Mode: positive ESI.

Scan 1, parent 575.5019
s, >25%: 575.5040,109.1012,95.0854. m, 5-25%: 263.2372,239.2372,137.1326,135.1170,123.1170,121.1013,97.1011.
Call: Composition C37H67O4+; not identified further. It comes off at 22.3 min.
Peaks:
575.5040 C37H67O4+ (precursor)
263.2372 C18H31O+
239.2372 C16H31O+
137.1326 C10H17+
135.1170 C10H15+
123.1170 C9H15+
121.1013 C9H13+
109.1012 C8H13+
97.1011 C7H13+
95.0854 C7H11+

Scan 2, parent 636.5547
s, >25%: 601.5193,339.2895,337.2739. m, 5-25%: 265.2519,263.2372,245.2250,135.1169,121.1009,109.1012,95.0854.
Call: diacylglycerol; DG 18:1_18:2; C39H70O5; [M+NH4]+. Double-bond positions are not determined. It comes off at 22.4 min.
Peaks:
601.5193 C39H69O4+ (loss of H2O + NH3)
339.2895 C21H39O3+
337.2739 C21H37O3+
265.2519 C18H33O+
263.2372 C18H31O+
135.1169 C10H15+
121.1009 C9H13+
109.1012 C8H13+
95.0854 C7H11+

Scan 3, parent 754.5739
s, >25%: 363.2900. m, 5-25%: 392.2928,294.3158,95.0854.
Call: Composition C43H81NO7P+; not identified further. Likely class: Glycerophospholipids. It comes off at 22.4 min.
Peaks:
392.2928 C20H43NO4P+
363.2900 C23H39O3+
294.3158 C20H40N+
95.0854 C7H11+

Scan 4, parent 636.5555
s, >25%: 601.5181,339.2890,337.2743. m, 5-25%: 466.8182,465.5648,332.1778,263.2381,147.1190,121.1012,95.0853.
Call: DG 18:1_18:2, C39H70O5, [M+NH4]+; diacylglycerol by its class-specific fragments. It comes off at 22.5 min.
Peaks:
601.5181 C39H69O4+ (loss of H2O + NH3)
339.2890 C21H39O3+
337.2743 C21H37O3+
263.2381 C18H31O+
121.1012 C9H13+
95.0853 C7H11+

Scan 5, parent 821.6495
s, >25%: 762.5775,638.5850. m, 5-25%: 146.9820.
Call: Ion C46H91N2NaO6P+, likely [M+Na]+ of C46H91N2O6P; structure open. It comes off at 22.7 min.
Peaks:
762.5775 C43H82NNaO6P+ (loss of C3H9N)
146.9820 C2H5NaO4P+

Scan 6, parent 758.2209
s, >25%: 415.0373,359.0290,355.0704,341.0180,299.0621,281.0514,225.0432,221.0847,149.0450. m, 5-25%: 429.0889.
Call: Unassigned. It comes off at 22.7 min.

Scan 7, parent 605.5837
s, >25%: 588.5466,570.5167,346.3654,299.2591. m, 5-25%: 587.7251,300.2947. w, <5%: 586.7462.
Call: Unassigned. It comes off at 22.8 min.

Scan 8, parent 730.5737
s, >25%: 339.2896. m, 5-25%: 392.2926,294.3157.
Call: Composition C41H81NO7P+; not identified further. Likely class: Glycerophospholipids. It comes off at 23.0 min.
Peaks:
392.2926 C20H43NO4P+
339.2896 C21H39O3+
294.3157 C20H40N+

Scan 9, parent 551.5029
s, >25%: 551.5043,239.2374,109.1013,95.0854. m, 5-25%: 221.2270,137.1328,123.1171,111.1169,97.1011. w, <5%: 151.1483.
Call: Composition C35H67O4+; not identified further. It comes off at 23.1 min.
Peaks:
551.5043 C35H67O4+ (precursor)
239.2374 C16H31O+
221.2270 C16H29+
151.1483 C11H19+
137.1328 C10H17+
123.1171 C9H15+
111.1169 C8H15+
109.1013 C8H13+
97.1011 C7H13+
95.0854 C7H11+

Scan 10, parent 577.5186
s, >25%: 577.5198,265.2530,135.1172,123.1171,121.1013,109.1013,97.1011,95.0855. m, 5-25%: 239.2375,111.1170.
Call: Composition C37H69O4+; not identified further. Likely class: Glycerolipids. It comes off at 23.2 min.
Peaks:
577.5198 C37H69O4+ (precursor)
265.2530 C18H33O+
239.2375 C16H31O+
135.1172 C10H15+
123.1171 C9H15+
121.1013 C9H13+
111.1170 C8H15+
109.1013 C8H13+
97.1011 C7H13+
95.0855 C7H11+

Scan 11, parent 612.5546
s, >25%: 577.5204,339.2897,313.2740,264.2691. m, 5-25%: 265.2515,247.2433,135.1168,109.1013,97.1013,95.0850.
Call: Composition C37H74NO5+; not identified further. It comes off at 23.3 min.
Peaks:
577.5204 C37H69O4+ (loss of H2O + NH3)
339.2897 C21H39O3+
313.2740 C19H37O3+
264.2691 C18H34N+
247.2433 C18H31+
135.1168 C10H15+
109.1013 C8H13+
97.1013 C7H13+
95.0850 C7H11+

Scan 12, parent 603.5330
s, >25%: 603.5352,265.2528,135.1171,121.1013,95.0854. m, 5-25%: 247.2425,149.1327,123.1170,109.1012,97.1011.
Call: Ion C39H71O4+, likely [M+H-H2O]+ of C39H72O5; structure open. It comes off at 23.3 min.
Peaks:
603.5352 C39H71O4+ (precursor)
265.2528 C18H33O+
247.2425 C18H31+
149.1327 C11H17+
135.1171 C10H15+
123.1170 C9H15+
121.1013 C9H13+
109.1012 C8H13+
97.1011 C7H13+
95.0854 C7H11+

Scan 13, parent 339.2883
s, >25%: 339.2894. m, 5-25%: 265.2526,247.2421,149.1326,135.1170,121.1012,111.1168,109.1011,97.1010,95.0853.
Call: Lipid MG 18:1 (C21H40O4, [M+H-H2O]+), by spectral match. The chain is known only by its carbons and double bonds. It comes off at 23.3 min.
Peaks:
339.2894 C21H39O3+ (precursor)
265.2526 C18H33O+ (loss of C3H6O2)
247.2421 C18H31+ (loss of C3H8O3)
149.1326 C11H17+ (loss of C10H22O3)
135.1170 C10H15+
121.1012 C9H13+
111.1168 C8H15+
109.1011 C8H13+
97.1010 C7H13+
95.0853 C7H11+

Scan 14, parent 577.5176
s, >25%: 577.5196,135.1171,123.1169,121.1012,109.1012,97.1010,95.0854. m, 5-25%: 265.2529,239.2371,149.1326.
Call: Composition C37H69O4+; not identified further. It comes off at 23.4 min.
Peaks:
577.5196 C37H69O4+ (precursor)
265.2529 C18H33O+
239.2371 C16H31O+
149.1326 C11H17+
135.1171 C10H15+
123.1169 C9H15+
121.1012 C9H13+
109.1012 C8H13+
97.1010 C7H13+
95.0854 C7H11+

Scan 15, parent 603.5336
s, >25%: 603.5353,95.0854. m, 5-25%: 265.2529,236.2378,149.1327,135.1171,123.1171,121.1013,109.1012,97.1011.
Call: Ion C39H71O4+, likely [M+H-H2O]+ of C39H72O5; structure open. It comes off at 23.5 min.
Peaks:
603.5353 C39H71O4+ (precursor)
265.2529 C18H33O+
149.1327 C11H17+
135.1171 C10H15+
123.1171 C9H15+
121.1013 C9H13+
109.1012 C8H13+
97.1011 C7H13+
95.0854 C7H11+

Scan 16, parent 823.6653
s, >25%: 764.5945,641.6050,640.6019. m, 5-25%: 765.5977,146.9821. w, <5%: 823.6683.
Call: Ion C46H93N2NaO6P+, likely [M+Na]+ of C46H93N2O6P; structure open. It comes off at 23.8 min.
Peaks:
823.6683 C46H93N2NaO6P+ (precursor)
764.5945 C43H84NNaO6P+ (loss of C3H9N)
146.9821 C2H5NaO4P+

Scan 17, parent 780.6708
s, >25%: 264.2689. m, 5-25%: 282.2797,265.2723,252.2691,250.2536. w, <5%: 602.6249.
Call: Ion C47H90NO7+, likely [M+H-H2O]+ of C47H91NO8; structure open. It comes off at 24.0 min.
Peaks:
602.6249 C41H80NO+ (loss of C6H10O6)
282.2797 C18H36NO+
264.2689 C18H34N+
252.2691 C17H34N+
250.2536 C17H32N+

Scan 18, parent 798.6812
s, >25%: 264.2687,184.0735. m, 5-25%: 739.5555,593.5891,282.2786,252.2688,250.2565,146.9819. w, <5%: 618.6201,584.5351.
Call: Fragments are those of a hexosylceramide. Mass fits HexCer 18:1;O2/23:0, C47H91NO8, as [M+H]+. It comes off at 24.0 min.
Peaks:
618.6201 C41H80NO2+ (loss of C6H12O6)
593.5891 C39H77O3+
282.2786 C18H36NO+
264.2687 C18H34N+
252.2688 C17H34N+

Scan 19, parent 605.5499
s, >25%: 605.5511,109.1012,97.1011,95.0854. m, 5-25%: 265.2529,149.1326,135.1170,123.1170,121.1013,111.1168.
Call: Ion C39H73O4+, likely [M+H-H2O]+ of C39H74O5; structure open. It comes off at 24.2 min.
Peaks:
605.5511 C39H73O4+ (precursor)
265.2529 C18H33O+
149.1326 C11H17+
135.1170 C10H15+
123.1170 C9H15+
121.1013 C9H13+
111.1168 C8H15+
109.1012 C8H13+
97.1011 C7H13+
95.0854 C7H11+

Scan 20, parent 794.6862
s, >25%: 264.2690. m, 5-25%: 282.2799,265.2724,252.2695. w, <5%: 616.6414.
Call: Ion C48H92NO7+, likely [M+H-H2O]+ of C48H93NO8; structure open. Likely class: Sphingolipids. It comes off at 24.4 min.
Peaks:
616.6414 C42H82NO+ (loss of C6H10O6)
282.2799 C18H36NO+
264.2690 C18H34N+
252.2695 C17H34N+

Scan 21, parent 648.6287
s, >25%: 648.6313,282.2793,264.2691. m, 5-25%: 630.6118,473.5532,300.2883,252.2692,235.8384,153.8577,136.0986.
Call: Fragments are those of a ceramide. Mass fits Cer 18:1;O2/24:1, C42H81NO3, as [M+H]+. Double-bond positions are not determined. It comes off at 24.4 min.
Peaks:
648.6313 C42H82NO3+ (precursor)
282.2793 C18H36NO+
264.2691 C18H34N+
252.2692 C17H34N+

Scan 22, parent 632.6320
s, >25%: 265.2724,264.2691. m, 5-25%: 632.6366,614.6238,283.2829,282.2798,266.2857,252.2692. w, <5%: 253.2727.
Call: ceramide; Cer 18:1;O2/24:0; C42H83NO3; [M+H-H2O]+. It comes off at 24.4 min.
Peaks:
632.6366 C42H82NO2+ (precursor)
614.6238 C42H80NO+ (loss of H2O)
282.2798 C18H36NO+
264.2691 C18H34N+
252.2692 C17H34N+

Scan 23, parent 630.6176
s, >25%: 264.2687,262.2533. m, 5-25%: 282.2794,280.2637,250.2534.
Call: Composition C42H80NO2+; not identified further. It comes off at 24.6 min.
Peaks:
282.2794 C18H36NO+
280.2637 C18H34NO+
264.2687 C18H34N+
262.2533 C18H32N+
250.2534 C17H32N+

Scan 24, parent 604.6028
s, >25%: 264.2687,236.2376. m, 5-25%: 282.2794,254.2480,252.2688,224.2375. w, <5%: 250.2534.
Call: Level 3: Cer 40:1;O2 | C40H79NO3 | [M+H-H2O]+. It comes off at 24.6 min.
Peaks:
282.2794 C18H36NO+
264.2687 C18H34N+
254.2480 C16H32NO+
252.2688 C17H34N+
250.2534 C17H32N+
236.2376 C16H30N+
224.2375 C15H30N+

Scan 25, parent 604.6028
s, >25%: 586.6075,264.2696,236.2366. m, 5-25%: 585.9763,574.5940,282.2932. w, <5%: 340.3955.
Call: Lipid: Cer 40:1;O2 (C40H79NO3, [M+H-H2O]+). It comes off at 24.6 min.
Peaks:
574.5940 C39H76NO+ (loss of CH2O)
264.2696 C18H34N+
236.2366 C16H30N+

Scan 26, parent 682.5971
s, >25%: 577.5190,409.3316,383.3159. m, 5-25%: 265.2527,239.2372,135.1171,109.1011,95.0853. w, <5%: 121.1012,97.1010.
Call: Ion C41H80NO6+, likely [M+NH4]+ of C41H76O6; structure open. Likely class: Glycerolipids. It comes off at 24.7 min.
Peaks:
577.5190 C37H69O4+ (loss of C4H11NO2)
409.3316 C25H45O4+
383.3159 C23H43O4+
265.2527 C18H33O+
239.2372 C16H31O+
135.1171 C10H15+
121.1012 C9H13+
109.1011 C8H13+
97.1010 C7H13+
95.0853 C7H11+

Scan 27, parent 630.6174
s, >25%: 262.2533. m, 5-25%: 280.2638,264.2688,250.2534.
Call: Composition C42H80NO2+; not identified further. It comes off at 24.7 min.
Peaks:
280.2638 C18H34NO+
264.2688 C18H34N+
262.2533 C18H32N+
250.2534 C17H32N+

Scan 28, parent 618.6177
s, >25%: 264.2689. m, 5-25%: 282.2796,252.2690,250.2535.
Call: Fragments are those of a ceramide. Mass fits Cer 18:1;O2/23:0, C41H81NO3, as [M+H-H2O]+. It comes off at 24.9 min.
Peaks:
282.2796 C18H36NO+
264.2689 C18H34N+
252.2690 C17H34N+
250.2535 C17H32N+

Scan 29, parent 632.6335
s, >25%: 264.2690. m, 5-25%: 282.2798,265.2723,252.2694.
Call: Composition C42H82NO2+; not identified further. It comes off at 25.2 min.
Peaks:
282.2798 C18H36NO+
264.2690 C18H34N+
252.2694 C17H34N+

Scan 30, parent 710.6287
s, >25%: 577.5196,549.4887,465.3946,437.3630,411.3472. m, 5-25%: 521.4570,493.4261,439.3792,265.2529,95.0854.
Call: triacylglycerol; TG 40:1; C43H80O6; [M+NH4]+. It comes off at 25.3 min.
Peaks:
577.5196 C37H69O4+ (loss of C6H15NO2)
549.4887 C35H65O4+ (loss of C8H19NO2)
521.4570 C33H61O4+ (loss of C10H23NO2)
493.4261 C31H57O4+
465.3946 C29H53O4+
439.3792 C27H51O4+
437.3630 C27H49O4+
411.3472 C25H47O4+
265.2529 C18H33O+
95.0854 C7H11+

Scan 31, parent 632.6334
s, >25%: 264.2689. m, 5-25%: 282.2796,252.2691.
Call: ceramide; Cer 18:1;O2/24:0; C42H83NO3; [M+H-H2O]+. It comes off at 25.4 min.
Peaks:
282.2796 C18H36NO+
264.2689 C18H34N+
252.2691 C17H34N+

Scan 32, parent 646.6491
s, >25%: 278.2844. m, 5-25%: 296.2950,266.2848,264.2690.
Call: Composition C43H84NO2+; not identified further. It comes off at 25.5 min.
Peaks:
296.2950 C19H38NO+
278.2844 C19H36N+
266.2848 C18H36N+
264.2690 C18H34N+

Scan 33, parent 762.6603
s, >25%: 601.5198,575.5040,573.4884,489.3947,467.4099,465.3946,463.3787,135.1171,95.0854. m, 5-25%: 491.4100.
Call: Lipid: TG 44:3 (C47H84O6, [M+NH4]+). It comes off at 25.5 min.
Peaks:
601.5198 C39H69O4+ (loss of C8H19NO2)
575.5040 C37H67O4+ (loss of C10H21NO2)
573.4884 C37H65O4+ (loss of C10H23NO2)
491.4100 C31H55O4+
489.3947 C31H53O4+
467.4099 C29H55O4+
465.3946 C29H53O4+
463.3787 C29H51O4+
135.1171 C10H15+
95.0854 C7H11+

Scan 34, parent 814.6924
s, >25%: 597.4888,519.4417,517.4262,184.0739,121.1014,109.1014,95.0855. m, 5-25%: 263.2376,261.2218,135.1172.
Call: Level 3: TG 48:5 | C51H88O6 | [M+NH4]+. It comes off at 25.6 min.
Peaks:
597.4888 C39H65O4+
519.4417 C33H59O4+
517.4262 C33H57O4+
263.2376 C18H31O+
261.2218 C18H29O+
135.1172 C10H15+
121.1014 C9H13+
109.1014 C8H13+
95.0855 C7H11+

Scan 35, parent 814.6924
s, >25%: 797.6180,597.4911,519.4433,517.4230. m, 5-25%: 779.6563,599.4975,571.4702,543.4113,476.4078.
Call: [M+NH4]+ of TG 48:5, C51H88O6 (rule-based lipid annotation). It comes off at 25.6 min.
Peaks:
779.6563 C51H87O5+ (loss of H2O + NH3)
571.4702 C37H63O4+
519.4433 C33H59O4+

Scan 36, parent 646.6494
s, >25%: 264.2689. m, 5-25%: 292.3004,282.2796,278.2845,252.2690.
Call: Lipid: Cer 18:1;O2/25:0 (C43H85NO3, [M+H-H2O]+). It comes off at 25.7 min.
Peaks:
292.3004 C20H38N+
282.2796 C18H36NO+
278.2845 C19H36N+
264.2689 C18H34N+
252.2690 C17H34N+

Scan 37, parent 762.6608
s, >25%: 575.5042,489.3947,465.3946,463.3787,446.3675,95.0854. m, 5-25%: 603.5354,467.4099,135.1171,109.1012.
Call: Level 3: TG 44:3 | C47H84O6 | [M+NH4]+. It comes off at 25.7 min.
Peaks:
603.5354 C39H71O4+ (loss of C8H17NO2)
575.5042 C37H67O4+ (loss of C10H21NO2)
489.3947 C31H53O4+
467.4099 C29H55O4+
465.3946 C29H53O4+
463.3787 C29H51O4+
135.1171 C10H15+
109.1012 C8H13+
95.0854 C7H11+

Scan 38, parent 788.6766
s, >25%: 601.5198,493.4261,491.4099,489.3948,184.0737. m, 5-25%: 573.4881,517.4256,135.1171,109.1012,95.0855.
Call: Lipid: TG 46:4 (C49H86O6, [M+NH4]+). It comes off at 25.7 min.
Peaks:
601.5198 C39H69O4+ (loss of C10H21NO2)
573.4881 C37H65O4+
517.4256 C33H57O4+
493.4261 C31H57O4+
491.4099 C31H55O4+
489.3948 C31H53O4+
135.1171 C10H15+
109.1012 C8H13+
95.0855 C7H11+

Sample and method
Mass spectrometer: LTQ Velos ETD
Run type: pooled QC
Method: LC-MS/MS lipidomics positive mode
Data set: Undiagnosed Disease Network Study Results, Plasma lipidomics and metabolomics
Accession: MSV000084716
